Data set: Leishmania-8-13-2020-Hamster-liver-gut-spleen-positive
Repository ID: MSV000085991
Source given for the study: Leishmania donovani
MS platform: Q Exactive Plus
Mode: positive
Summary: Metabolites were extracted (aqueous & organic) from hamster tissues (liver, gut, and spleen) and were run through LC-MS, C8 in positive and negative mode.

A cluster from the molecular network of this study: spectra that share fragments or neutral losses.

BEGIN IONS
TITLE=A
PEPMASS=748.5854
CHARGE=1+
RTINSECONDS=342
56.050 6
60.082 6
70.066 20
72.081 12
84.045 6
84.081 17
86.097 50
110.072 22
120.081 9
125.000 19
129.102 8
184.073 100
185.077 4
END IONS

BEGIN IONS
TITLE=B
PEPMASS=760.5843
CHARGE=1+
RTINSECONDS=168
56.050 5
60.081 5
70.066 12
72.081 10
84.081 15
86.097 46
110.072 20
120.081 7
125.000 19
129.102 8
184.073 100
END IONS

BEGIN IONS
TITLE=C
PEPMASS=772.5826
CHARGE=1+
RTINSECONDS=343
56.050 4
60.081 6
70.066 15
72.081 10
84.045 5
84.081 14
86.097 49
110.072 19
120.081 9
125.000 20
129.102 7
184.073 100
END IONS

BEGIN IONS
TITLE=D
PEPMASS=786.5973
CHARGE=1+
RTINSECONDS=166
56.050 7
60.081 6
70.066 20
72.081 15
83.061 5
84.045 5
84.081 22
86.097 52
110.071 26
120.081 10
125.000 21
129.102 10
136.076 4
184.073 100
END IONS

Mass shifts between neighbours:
B - A: 11.999 (+C)
C - A: 23.997 (+C2)
D - B: 26.013 (+C2H2)

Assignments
A: Peaks explained: 184.073 C5H15NO4P+, 125.000 C2H6O4P+, 86.097 C5H12N+, 84.081 C5H10N+, 72.081 C4H10N+, 70.066 C4H8N+. Fragments are those of a phosphatidylcholine. Mass fits PC 33:0, C41H82NO8P, as [M+H]+.
B: Fragments are those of a phosphatidylcholine. Mass fits PC 34:1, C42H82NO8P, as [M+H]+.
C: Ion formula C43H83NO8P+; adduct and structure open. Likely class: Glycerophospholipids.
D: Level 3: PC 36:2 | C44H84NO8P | [M+H]+.
